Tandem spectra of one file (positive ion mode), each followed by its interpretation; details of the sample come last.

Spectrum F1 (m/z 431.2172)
139.039/8 = C7H7O3+
162.055/10 = C9H8NO2+
162.091/8 = C10H12NO+
166.086/7 = C9H12NO2+
190.086/36 = C11H12NO2+
325.154/17 = C19H21N2O3+
355.165/12 = C20H23N2O4+
357.180/26 = C20H25N2O4+
399.190/19 = C22H27N2O5+
431.218/100 = precursor
What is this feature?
Likely formula C23H30N2O6 ([M+H]+, ion C23H31N2O6+). It comes off at 22.0 min.

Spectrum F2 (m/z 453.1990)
67.986/1
149.024/1 = C8H5O3+
193.050/2 = C10H9O4+
193.083/1
197.777/1
385.214/2 = C22H29N2O4+
413.266/1
435.189/20 = C23H28N2NaO5+
436.192/6
453.199/100 = precursor
What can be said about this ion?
Likely formula C23H30N2O6 ([M+Na]+, ion C23H30N2NaO6+). Another ion of the same compound would help confirm this. It comes off at 21.9 min.

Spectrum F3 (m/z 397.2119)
110.096/7 = C7H12N+
174.091/49 = C11H12NO+
226.143/15 = C12H20NO3+
227.118/12 = C14H15N2O+
238.144/14 = C13H20NO3+
281.165/11 = C18H21N2O+
367.202/6 = C22H27N2O3+
381.181/10 = C22H25N2O4+
395.197/10
397.212/100 = precursor
What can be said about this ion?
Likely formula C23H28N2O4 ([M+H]+, ion C23H29N2O4+). It comes off at 22.0 min.
Candidates for C23H28N2O4 [M+H]+, with the chance of each: Paynantheine, C=CC1CN2CCc3c([nH]c4cccc(OC)c34)C2CC1C(=COC)C(=O)OC (0.46); something else (0.54)

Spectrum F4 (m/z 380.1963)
287.118/4 = C19H15N2O+
303.149/17 = C20H19N2O+
304.151/4
305.128/6 = C19H17N2O2+
332.139/8 = C20H18N3O2+
348.170/100 = C21H22N3O2+
349.175/29
361.117/7
378.152/4
380.198/64 = precursor
What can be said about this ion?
Likely formula C22H25N3O3 ([M+H]+, ion C22H26N3O3+). It comes off at 22.1 min.

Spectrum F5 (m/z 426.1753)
111.044/6 = C6H7O2+
149.023/16 = C8H5O3+
155.070/38 = C8H11O3+
193.049/52 = C10H9O4+
194.053/8
237.076/21 = C12H13O5+
281.102/21 = C14H17O6+
365.153/18
409.149/100 = C20H25O9+
410.153/26
Best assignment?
Likely formula C20H24O9 ([M+NH4]+, ion C20H28NO9+). It comes off at 22.1 min.
Candidates for C20H24O9 [M+NH4]+, with the chance of each: O=C1CCCCC(=O)OCCOC(=O)c2cccc(c2)C(=O)OCCOCCO1 (0.10); O=C1CCCCC(=O)OCCOC(=O)c2ccccc2C(=O)OCCOCCO1 (0.05); something else (0.85)

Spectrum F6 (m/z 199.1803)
72.045/6 = C3H6NO+
74.097/100 = C4H12N+
75.100/4
81.070/3
83.086/5 = C6H11+
100.076/33 = C5H10NO+
114.055/8
117.102/3
158.154/5 = C9H20NO+
199.180/44 = precursor
What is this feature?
Likely formula C11H22N2O ([M+H]+, ion C11H23N2O+). It comes off at 22.0 min.
Candidates for C11H22N2O [M+H]+, with the chance of each: 3-cyclohexyl-1,1-diethylurea, CCN(CC)C(=O)NC1CCCCC1 (0.20); something else (0.80)

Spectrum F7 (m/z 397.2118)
110.097/6 = C7H12N+
174.091/47 = C11H12NO+
200.107/5 = C13H14NO+
226.144/13 = C12H20NO3+
227.118/13 = C14H15N2O+
238.144/12 = C13H20NO3+
281.164/10 = C18H21N2O+
381.180/10 = C22H25N2O4+
395.197/8
397.212/100 = precursor
What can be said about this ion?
Likely formula C23H28N2O4 ([M+H]+, ion C23H29N2O4+). It comes off at 21.9 min.
Candidates for C23H28N2O4 [M+H]+, with the chance of each: Paynantheine, C=CC1CN2CCc3c([nH]c4cccc(OC)c34)C2CC1C(=COC)C(=O)OC (0.46); something else (0.54)

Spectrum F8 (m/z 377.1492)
332.079/1
333.085/2 = C19H13N2O4+
345.122/2 = C21H17N2O3+
347.102/7 = C20H15N2O4+
348.108/3
361.117/4 = C21H17N2O4+
362.126/19 = C21H18N2O4+•
363.130/7
375.134/2
377.149/100 = precursor
Best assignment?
The ion is C22H21N2O4+. May be an in-source fragment. It comes off at 22.0 min.

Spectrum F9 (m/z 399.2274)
110.097/9 = C7H12N+
129.055/4 = C6H9O3+
174.091/50 = C11H12NO+
175.095/5
200.107/5 = C13H14NO+
226.143/16 = C12H20NO3+
238.144/16 = C13H20NO3+
367.200/5 = C22H27N2O3+
397.212/18
399.227/100 = precursor
Annotation?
[M+H]+ of C23H30N2O4. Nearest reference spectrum Mitragynine, CCC1CN2CCc3c([nH]c4cccc(OC)c34)C2CC1C(=COC)C(=O)OC; the fit is partial, so an isomer is as likely. Compound class: Alkaloids and derivatives > Corynanthean-type alkaloids. It comes off at 22.1 min.

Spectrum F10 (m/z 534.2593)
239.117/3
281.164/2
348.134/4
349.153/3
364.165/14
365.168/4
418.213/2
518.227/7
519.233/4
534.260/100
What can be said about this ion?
Not annotated. It comes off at 22.0 min.

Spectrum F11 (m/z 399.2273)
110.096/10 = C7H12N+
159.068/4
174.091/50 = C11H12NO+
175.094/7
226.143/16 = C12H20NO3+
238.144/14 = C13H20NO3+
316.149/5
367.201/6 = C22H27N2O3+
397.212/18
399.227/100 = precursor
Annotation?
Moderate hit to Mitragynine, CCC1CN2CCc3c([nH]c4cccc(OC)c34)C2CC1C(=COC)C(=O)OC; C23H30N2O4 as [M+H]+. The formula is firmer than the structure. (Alkaloids and derivatives > Corynanthean-type alkaloids). It comes off at 21.9 min.

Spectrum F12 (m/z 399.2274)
110.097/10 = C7H12N+
174.091/48 = C11H12NO+
175.095/6
200.107/4 = C13H14NO+
226.144/15 = C12H20NO3+
238.144/16 = C13H20NO3+
316.149/5
367.201/6 = C22H27N2O3+
397.212/20
399.228/100 = precursor
Annotation?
Formula C23H30N2O4, ion [M+H]+. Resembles Mitragynine (CCC1CN2CCc3c([nH]c4cccc(OC)c34)C2CC1C(=COC)C(=O)OC) but not peak for peak; possibly an isomer. (Alkaloids and derivatives > Corynanthean-type alkaloids). It comes off at 22.0 min.

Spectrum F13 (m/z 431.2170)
139.039/8 = C7H7O3+
162.055/10 = C9H8NO2+
162.091/8 = C10H12NO+
190.086/34 = C11H12NO2+
325.154/14 = C19H21N2O3+
355.165/12 = C20H23N2O4+
357.180/22 = C20H25N2O4+
358.186/6
399.191/18 = C22H27N2O5+
431.216/100 = precursor
Which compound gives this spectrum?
Likely formula C23H30N2O6 ([M+H]+, ion C23H31N2O6+). It comes off at 22.0 min.

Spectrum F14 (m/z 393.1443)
305.127/4 = C19H17N2O2+
318.100/7 = C19H14N2O3+•
333.123/12 = C20H17N2O3+
334.125/3
346.093/5 = C20H14N2O4+•
360.109/5 = C21H16N2O4+•
361.118/13 = C21H17N2O4+
375.134/4 = C22H19N2O4+
378.118/3
393.144/100 = precursor
What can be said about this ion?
The ion is C22H21N2O5+. It comes off at 21.9 min.

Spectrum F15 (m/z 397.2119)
110.096/8 = C7H12N+
174.091/47 = C11H12NO+
226.143/14 = C12H20NO3+
227.118/11 = C14H15N2O+
238.144/11 = C13H20NO3+
281.165/10 = C18H21N2O+
367.201/6 = C22H27N2O3+
381.179/8 = C22H25N2O4+
395.197/10
397.212/100 = precursor
Which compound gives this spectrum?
Likely formula C23H28N2O4 ([M+H]+, ion C23H29N2O4+). It comes off at 22.1 min.
Candidates for C23H28N2O4 [M+H]+, with the chance of each: Paynantheine, C=CC1CN2CCc3c([nH]c4cccc(OC)c34)C2CC1C(=COC)C(=O)OC (0.46); something else (0.54)

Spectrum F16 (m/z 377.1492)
333.084/2
345.124/2 = C21H17N2O3+
346.154/1
347.102/7 = C20H15N2O4+
348.106/2
361.118/4 = C21H17N2O4+
362.126/20 = C21H18N2O4+•
363.130/6
375.134/2
377.149/100 = precursor
Best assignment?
The ion is C22H21N2O4+. May be an in-source fragment. It comes off at 21.9 min.

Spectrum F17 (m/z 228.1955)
67.055/31 = C5H7+
69.070/22 = C5H9+
81.070/41 = C6H9+
83.086/40 = C6H11+
95.086/100 = C7H11+
97.101/27 = C7H13+
109.101/55 = C8H13+
119.085/15 = C9H11+
175.148/57 = C13H19+
193.159/27 = C13H21O+
Best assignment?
The ion is C13H26NO2+. Likely class: Fatty Acyls. It comes off at 22.0 min.

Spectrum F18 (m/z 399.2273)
110.097/10 = C7H12N+
129.055/4 = C6H9O3+
174.091/46 = C11H12NO+
175.095/6
200.107/5 = C13H14NO+
226.144/16 = C12H20NO3+
238.144/14 = C13H20NO3+
367.202/5 = C22H27N2O3+
397.212/19
399.227/100 = precursor
Identity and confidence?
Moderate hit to Mitragynine, CCC1CN2CCc3c([nH]c4cccc(OC)c34)C2CC1C(=COC)C(=O)OC; C23H30N2O4 as [M+H]+. The formula is firmer than the structure. Belongs to Alkaloids and derivatives / Corynanthean-type alkaloids. It comes off at 22.0 min.

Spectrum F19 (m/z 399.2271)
110.096/9 = C7H12N+
159.068/4
174.091/52 = C11H12NO+
175.094/7
200.107/5 = C13H14NO+
226.144/15 = C12H20NO3+
238.143/16 = C13H20NO3+
367.202/6 = C22H27N2O3+
397.212/18
399.227/100 = precursor
What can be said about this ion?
C23H30N2O4, [M+H]+: Mitragynine or an isomer (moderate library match). CCC1CN2CCc3c([nH]c4cccc(OC)c34)C2CC1C(=COC)C(=O)OC. It comes off at 22.2 min.

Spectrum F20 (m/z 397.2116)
110.096/7 = C7H12N+
174.091/46 = C11H12NO+
226.144/13 = C12H20NO3+
227.118/12 = C14H15N2O+
238.143/13 = C13H20NO3+
281.165/10 = C18H21N2O+
367.201/5 = C22H27N2O3+
381.180/10 = C22H25N2O4+
395.196/11
397.212/100 = precursor
What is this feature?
Likely formula C23H28N2O4 ([M+H]+, ion C23H29N2O4+). It comes off at 22.1 min.
Candidates for C23H28N2O4 [M+H]+, with the chance of each: Paynantheine, C=CC1CN2CCc3c([nH]c4cccc(OC)c34)C2CC1C(=COC)C(=O)OC (0.46); something else (0.54)

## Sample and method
Species: Mitragyna speciosa
Acquired on: Q Exactive Plus
This injection: strain: red vein; method: positive mode, Q Exactive Plus; material: leaf
Dataset: Mitragyna speciosa alkaloid fraction from MeOH crude extract
